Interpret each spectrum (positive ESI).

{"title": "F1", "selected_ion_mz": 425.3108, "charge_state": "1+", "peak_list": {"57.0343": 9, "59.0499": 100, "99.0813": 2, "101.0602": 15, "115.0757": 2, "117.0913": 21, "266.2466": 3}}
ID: C21H44O8, seen as [M+H]+. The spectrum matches PPG (7), CC(COC(C)CO)OCC(C)OCC(C)OCC(C)OCC(C)OCC(C)O (MSI level 2). Class: Organic oxygen compounds > Organooxygen compounds. Elutes at 229 s.
Peak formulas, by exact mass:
  57.0343 = C3H5O+
  59.0499 = C3H7O+
  99.0813 = C6H11O+
  115.0757 = C6H11O2+
  117.0913 = C6H13O2+

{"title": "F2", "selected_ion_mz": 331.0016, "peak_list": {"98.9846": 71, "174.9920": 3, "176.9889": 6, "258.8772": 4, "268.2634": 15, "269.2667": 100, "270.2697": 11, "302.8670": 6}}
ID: Not annotated. Elutes at 229 s.

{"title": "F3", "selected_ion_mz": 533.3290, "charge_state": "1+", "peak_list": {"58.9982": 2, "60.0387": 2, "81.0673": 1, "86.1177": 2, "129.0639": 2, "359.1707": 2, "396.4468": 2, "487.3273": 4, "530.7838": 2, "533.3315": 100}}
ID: Not annotated. Elutes at 229 s.

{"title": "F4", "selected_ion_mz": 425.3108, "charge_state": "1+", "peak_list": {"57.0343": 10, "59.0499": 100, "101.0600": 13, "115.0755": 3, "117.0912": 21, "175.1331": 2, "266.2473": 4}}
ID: Neutral formula C21H44O8 ([M+H]+); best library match PPG (7), SMILES CC(CO)OCC(C)OCC(C)OCC(C)OCC(C)OCC(C)OCC(C)O. (Organooxygen compounds). Elutes at 224 s.
Peak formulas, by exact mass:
  57.0343 = C3H5O+
  59.0499 = C3H7O+
  115.0755 = C6H11O2+
  117.0912 = C6H13O2+
  175.1331 = C9H19O3+

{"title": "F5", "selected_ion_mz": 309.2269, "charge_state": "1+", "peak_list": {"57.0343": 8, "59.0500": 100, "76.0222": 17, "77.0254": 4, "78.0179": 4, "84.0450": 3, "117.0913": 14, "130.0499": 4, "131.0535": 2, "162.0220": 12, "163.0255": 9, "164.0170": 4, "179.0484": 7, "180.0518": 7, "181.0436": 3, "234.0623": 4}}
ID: Likely formula C15H32O6 ([M+H]+, ion C15H33O6+). Likely class: Organooxygen compounds. Confidence 0.99. Elutes at 226 s.
Peak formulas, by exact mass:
  57.0343 = C3H5O+
  59.0500 = C3H7O+
  117.0913 = C6H13O2+ loss of C9H20O4

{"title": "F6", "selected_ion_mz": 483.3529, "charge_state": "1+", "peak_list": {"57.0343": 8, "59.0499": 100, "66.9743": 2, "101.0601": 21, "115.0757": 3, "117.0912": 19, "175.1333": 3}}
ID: [M+H]+ of PPG (8) (C24H50O9); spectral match. CC(O)COC(C)COC(C)COC(C)COC(C)COC(C)COC(C)COC(C)CO. (Organooxygen compounds). Elutes at 222 s.
Peak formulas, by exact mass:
  57.0343 = C3H5O+
  59.0499 = C3H7O+
  115.0757 = C6H11O2+
  117.0912 = C6H13O2+
  175.1333 = C9H19O3+

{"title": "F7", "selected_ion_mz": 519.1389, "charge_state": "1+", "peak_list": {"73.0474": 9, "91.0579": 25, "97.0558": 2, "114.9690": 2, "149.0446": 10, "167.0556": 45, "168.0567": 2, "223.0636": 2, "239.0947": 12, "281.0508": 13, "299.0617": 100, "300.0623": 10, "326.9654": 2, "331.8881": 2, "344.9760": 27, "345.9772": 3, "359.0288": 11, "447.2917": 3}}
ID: Unknown. Elutes at 215 s.

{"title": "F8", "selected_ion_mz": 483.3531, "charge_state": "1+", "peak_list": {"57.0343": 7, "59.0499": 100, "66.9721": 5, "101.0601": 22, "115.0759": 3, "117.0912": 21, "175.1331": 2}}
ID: [M+H]+ of PPG (8) (C24H50O9); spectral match. CC(O)COC(C)COC(C)COC(C)COC(C)COC(C)COC(C)COC(C)CO. (Organic oxygen compounds / Organooxygen compounds). Elutes at 217 s.
Peak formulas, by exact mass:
  57.0343 = C3H5O+
  59.0499 = C3H7O+
  115.0759 = C6H11O2+
  117.0912 = C6H13O2+
  175.1331 = C9H19O3+

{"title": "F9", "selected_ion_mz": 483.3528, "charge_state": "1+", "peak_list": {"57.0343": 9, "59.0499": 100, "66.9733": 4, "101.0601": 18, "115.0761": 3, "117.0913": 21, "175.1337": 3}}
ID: Neutral formula C24H50O9 ([M+H]+); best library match PPG (8), SMILES CC(O)COC(C)COC(C)COC(C)COC(C)COC(C)COC(C)COC(C)CO. (Organooxygen compounds). Elutes at 228 s.
Peak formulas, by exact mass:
  57.0343 = C3H5O+
  59.0499 = C3H7O+
  115.0761 = C6H11O2+
  117.0913 = C6H13O2+
  175.1337 = C9H19O3+

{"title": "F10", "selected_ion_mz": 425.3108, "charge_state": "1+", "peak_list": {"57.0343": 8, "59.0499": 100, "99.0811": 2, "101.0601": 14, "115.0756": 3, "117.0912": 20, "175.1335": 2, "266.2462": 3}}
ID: Putatively PPG (7) (C21H44O8, [M+H]+): CC(O)COC(C)COC(C)COC(C)COC(C)COC(C)COC(C)CO. (Organic oxygen compounds > Organooxygen compounds). Elutes at 218 s.
Peak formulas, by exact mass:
  57.0343 = C3H5O+
  59.0499 = C3H7O+
  99.0811 = C6H11O+
  115.0756 = C6H11O2+
  117.0912 = C6H13O2+
  175.1335 = C9H19O3+

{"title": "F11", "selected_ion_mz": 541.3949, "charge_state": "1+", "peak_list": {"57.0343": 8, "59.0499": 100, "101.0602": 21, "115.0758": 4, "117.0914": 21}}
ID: PPG (9), C27H56O10, [M+H]+, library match (level 2). SMILES CC(COC(C)COC(C)COC(C)CO)OCC(C)OCC(C)OCC(C)OCC(C)OCC(C)O. Class: Organooxygen compounds. Elutes at 224 s.
Peak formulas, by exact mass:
  57.0343 = C3H5O+
  59.0499 = C3H7O+
  115.0758 = C6H11O2+
  117.0914 = C6H13O2+

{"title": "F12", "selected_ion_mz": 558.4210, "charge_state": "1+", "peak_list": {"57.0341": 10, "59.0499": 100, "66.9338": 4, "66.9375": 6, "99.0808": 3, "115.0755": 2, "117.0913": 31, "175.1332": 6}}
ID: PPG (9), CC(O)COC(C)COC(C)COC(C)COC(C)COC(C)COC(C)COC(C)COC(C)CO or a close isomer (C27H56O10, [M+NH4]+). Likely class: Organooxygen compounds. Confidence 0.93. Elutes at 215 s.
Ranked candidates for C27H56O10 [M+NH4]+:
  PPG (9), CC(O)COC(C)COC(C)COC(C)COC(C)COC(C)COC(C)COC(C)COC(C)CO 0.48
  none of these 0.52
Peak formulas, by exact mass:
  57.0341 = C3H5O+
  59.0499 = C3H7O+
  117.0913 = C6H13O2+
  175.1332 = C9H19O3+

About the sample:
Source: Bathymodiolus brooksi
MS platform: Q Exactive
Preparation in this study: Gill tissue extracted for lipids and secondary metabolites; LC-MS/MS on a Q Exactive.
Material: gill tissue
Data set: Bathymodiolus comp
Tags: metabolomics
